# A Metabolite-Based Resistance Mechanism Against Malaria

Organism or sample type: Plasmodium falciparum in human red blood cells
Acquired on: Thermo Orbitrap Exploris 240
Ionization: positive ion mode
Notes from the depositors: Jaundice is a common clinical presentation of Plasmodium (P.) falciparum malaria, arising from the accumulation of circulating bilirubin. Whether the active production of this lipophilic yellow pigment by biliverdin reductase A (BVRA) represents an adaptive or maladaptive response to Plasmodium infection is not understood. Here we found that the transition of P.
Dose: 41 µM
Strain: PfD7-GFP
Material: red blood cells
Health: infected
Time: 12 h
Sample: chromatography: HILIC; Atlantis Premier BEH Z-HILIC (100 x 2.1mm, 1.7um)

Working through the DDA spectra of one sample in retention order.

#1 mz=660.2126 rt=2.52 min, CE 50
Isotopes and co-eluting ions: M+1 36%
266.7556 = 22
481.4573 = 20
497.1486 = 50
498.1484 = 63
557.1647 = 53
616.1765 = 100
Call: Unassigned.

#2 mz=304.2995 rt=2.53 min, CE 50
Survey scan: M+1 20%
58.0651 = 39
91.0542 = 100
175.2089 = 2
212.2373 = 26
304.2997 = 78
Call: [M]+ of C21H38N: Benzododecinium, CCCCCCCCCCCC[N+](C)(C)Cc1ccccc1, or an isomer much like it. Likely class: Benzene and substituted derivatives.
Peaks:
304.2997 = precursor
212.2373 = C14H30N+ (loss of C7H8)
91.0542 = C7H7+
58.0651 = C3H8N+
Chance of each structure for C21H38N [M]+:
Benzododecinium, CCCCCCCCCCCC[N+](C)(C)Cc1ccccc1, p=0.97
something else, p=0.03

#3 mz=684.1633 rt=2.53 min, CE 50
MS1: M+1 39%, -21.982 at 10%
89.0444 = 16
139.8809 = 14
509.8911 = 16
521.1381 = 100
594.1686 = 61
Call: No confident match or formula.

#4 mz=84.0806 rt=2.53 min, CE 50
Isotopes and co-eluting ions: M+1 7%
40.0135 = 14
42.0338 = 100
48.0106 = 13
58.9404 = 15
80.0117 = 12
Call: The ion is C5H10N+. Possibly formed in the source.
Peaks:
42.0338 = C2H4N+ (loss of C3H6)

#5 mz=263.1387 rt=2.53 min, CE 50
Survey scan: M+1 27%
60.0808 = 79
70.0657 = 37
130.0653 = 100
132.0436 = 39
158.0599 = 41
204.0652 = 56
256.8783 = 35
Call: The ion is C14H19N2O3+.
Peaks:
204.0652 = C11H10NO3+ (loss of C3H9N)
158.0599 = C10H8NO+ (loss of C4H11NO2)
132.0436 = C8H6NO+ (loss of C6H13NO2)
130.0653 = C9H8N+ (loss of C5H11NO3)
70.0657 = C4H8N+ (loss of C10H11NO3)
60.0808 = C3H10N+
Chance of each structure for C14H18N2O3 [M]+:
C[N+](C)(C)C(Cc1c[nH]c2ccc(O)cc12)C(=O)[O-], p=0.30
something else, p=0.70

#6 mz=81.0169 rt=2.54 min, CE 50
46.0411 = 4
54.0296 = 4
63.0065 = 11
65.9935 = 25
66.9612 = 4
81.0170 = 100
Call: No annotation.

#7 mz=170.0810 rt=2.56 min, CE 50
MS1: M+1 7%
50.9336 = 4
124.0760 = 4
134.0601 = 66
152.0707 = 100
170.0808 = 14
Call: pyridoxine, Cc1ncc(CO)c(CO)c1O; C8H11NO3, [M+H]+. No standard was run. Likely class: Pyridines and derivatives.
Peaks:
170.0808 = precursor
152.0707 = C8H10NO2+ (loss of H2O)
134.0601 = C8H8NO+ (loss of 2 H2O)
Chance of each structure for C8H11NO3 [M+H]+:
pyridoxine, Cc1ncc(CO)c(CO)c1O, p=0.90
something else, p=0.10

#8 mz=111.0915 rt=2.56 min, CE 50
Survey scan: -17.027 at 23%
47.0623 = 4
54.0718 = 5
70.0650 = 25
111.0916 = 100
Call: The ion is C6H11N2+.
Peaks:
111.0916 = precursor
70.0650 = C4H8N+ (loss of C2H3N)
